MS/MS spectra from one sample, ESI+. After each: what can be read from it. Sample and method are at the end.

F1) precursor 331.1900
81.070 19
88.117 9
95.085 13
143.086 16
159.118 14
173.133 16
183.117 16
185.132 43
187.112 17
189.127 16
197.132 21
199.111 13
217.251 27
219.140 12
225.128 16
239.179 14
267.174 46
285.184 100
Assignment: Ion formula C20H27O4+; adduct and structure open.
Peak formulas, by exact mass: 81.070 = C6H9+ | 95.085 = C7H11+ | 143.086 = C11H11+ | 173.133 = C13H17+ | 183.117 = C14H15+ | 185.132 = C14H17+ | 187.112 = C13H15O+ | 189.127 = C13H17O+ | 197.132 = C15H17+ | 199.111 = C14H15O+ | 225.128 = C16H17O+ | 239.179 = C18H23+ | 267.174 = C19H23O+ | 285.184 = C19H25O2+

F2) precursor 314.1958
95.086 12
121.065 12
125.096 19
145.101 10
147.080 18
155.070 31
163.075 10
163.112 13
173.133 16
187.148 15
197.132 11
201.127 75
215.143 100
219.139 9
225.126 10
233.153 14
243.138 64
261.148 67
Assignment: Likely formula C16H24O5 ([M+NH4]+, ion C16H28NO5+).
Peak formulas, by exact mass: 95.086 = C7H11+ | 121.065 = C8H9O+ | 125.096 = C8H13O+ | 145.101 = C11H13+ | 147.080 = C10H11O+ | 155.070 = C8H11O3+ | 163.075 = C10H11O2+ | 163.112 = C11H15O+ | 173.133 = C13H17+ | 187.148 = C14H19+ | 197.132 = C15H17+ | 201.127 = C14H17O+ | 215.143 = C15H19O+ | 219.139 = C14H19O2+ | 225.126 = C16H17O+ | 233.153 = C15H21O2+ | 243.138 = C16H19O2+ | 261.148 = C16H21O3+

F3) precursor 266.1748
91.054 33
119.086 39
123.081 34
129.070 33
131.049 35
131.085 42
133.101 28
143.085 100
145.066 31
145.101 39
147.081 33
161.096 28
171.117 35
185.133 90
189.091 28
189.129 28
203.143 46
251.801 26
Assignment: Likely formula C15H20O3 ([M+NH4]+, ion C15H24NO3+).
Chance of each structure for C15H20O3 [M+NH4]+: parthenolide, C=C1C(=O)OC2C1CCC(C)=CCCC1(C)OC21 (24%) | none of these (76%)
Peak formulas, by exact mass: 91.054 = C7H7+ | 119.086 = C9H11+ | 123.081 = C8H11O+ | 129.070 = C10H9+ | 131.049 = C9H7O+ | 131.085 = C10H11+ | 133.101 = C10H13+ | 143.085 = C11H11+ | 145.101 = C11H13+ | 147.081 = C10H11O+ | 161.096 = C11H13O+ | 171.117 = C13H15+ | 185.133 = C14H17+ | 189.091 = C12H13O2+ | 203.143 = C14H19O+

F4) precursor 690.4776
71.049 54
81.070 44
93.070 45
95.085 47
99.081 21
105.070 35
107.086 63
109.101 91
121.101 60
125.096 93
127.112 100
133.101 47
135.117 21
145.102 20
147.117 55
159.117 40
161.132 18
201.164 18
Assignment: Likely formula C36H64O11 ([M+NH4]+, ion C36H68NO11+).
Peak formulas, by exact mass: 71.049 = C4H7O+ | 81.070 = C6H9+ | 93.070 = C7H9+ | 95.085 = C7H11+ | 99.081 = C6H11O+ | 105.070 = C8H9+ | 107.086 = C8H11+ | 109.101 = C8H13+ | 121.101 = C9H13+ | 125.096 = C8H13O+ | 127.112 = C8H15O+ | 133.101 = C10H13+ | 135.117 = C10H15+ | 145.102 = C11H13+ | 147.117 = C11H15+ | 159.117 = C12H15+ | 161.132 = C12H17+ | 201.164 = C15H21+

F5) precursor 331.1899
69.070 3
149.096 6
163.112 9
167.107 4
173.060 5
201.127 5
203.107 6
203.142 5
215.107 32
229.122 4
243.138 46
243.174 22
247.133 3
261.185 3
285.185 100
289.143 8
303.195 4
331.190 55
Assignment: Likely formula C20H26O4 ([M+H]+, ion C20H27O4+). Likely class: Prenol lipids.
Chance of each structure for C20H26O4 [M+H]+: CC(C)c1cc2c(cc1O)C1(C(=O)O)CCCC(C)(C)C1CC2=O (11%) | Carnosol, CC(C)c1cc2c(c(O)c1O)C13CCCC(C)(C)C1CC2OC3=O (7%) | CC(C)c1cc2c(cc1O)C1(C(=O)O)CC(=O)CC(C)(C)C1CC2 (6%) | CC(C)c1c(O)cc2c(c1O)C1CC3C(C)(C)CCCC23C(=O)O1 (4%) | none of these (72%)
Peak formulas, by exact mass: 149.096 = C10H13O+ | 163.112 = C11H15O+ | 173.060 = C11H9O2+ | 201.127 = C14H17O+ | 203.107 = C13H15O2+ | 203.142 = C14H19O+ | 215.107 = C14H15O2+ | 243.138 = C16H19O2+ | 243.174 = C17H23O+ | 285.185 = C19H25O2+ | 289.143 = C17H21O4+ | 331.190 = C20H27O4+ (precursor)

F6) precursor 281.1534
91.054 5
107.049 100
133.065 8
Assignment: Ion formula C19H21O2+; adduct and structure open. Likely class: Diarylheptanoids.
Chance of each structure: 7-(4-Hydroxyphenyl)-1-phenyl-4-hepten-3-one, O=C(C=CCCc1ccc(O)cc1)CCc1ccccc1 as [M+H]+ (31%) | 5-Hydroxy-7-(4-hydroxyphenyl)-1-phenylheptan-3-one, O=C(CCc1ccccc1)CC(O)CCc1ccc(O)cc1 as [M+H-H2O]+ (5%) | none of these (64%)
Peak formulas, by exact mass: 91.054 = C7H7+ | 107.049 = C7H7O+ | 133.065 = C9H9O+

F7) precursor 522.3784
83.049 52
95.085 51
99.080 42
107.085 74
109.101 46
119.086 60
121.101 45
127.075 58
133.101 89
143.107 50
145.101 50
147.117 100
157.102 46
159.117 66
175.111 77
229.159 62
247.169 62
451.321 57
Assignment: Likely formula C30H48O6 ([M+NH4]+, ion C30H52NO6+).
Peak formulas, by exact mass: 83.049 = C5H7O+ | 95.085 = C7H11+ | 99.080 = C6H11O+ | 107.085 = C8H11+ | 109.101 = C8H13+ | 119.086 = C9H11+ | 121.101 = C9H13+ | 127.075 = C7H11O2+ | 133.101 = C10H13+ | 143.107 = C8H15O2+ | 145.101 = C11H13+ | 147.117 = C11H15+ | 157.102 = C12H13+ | 159.117 = C12H15+ | 175.111 = C12H15O+ | 229.159 = C16H21O+ | 247.169 = C16H23O2+ | 451.321 = C30H43O3+
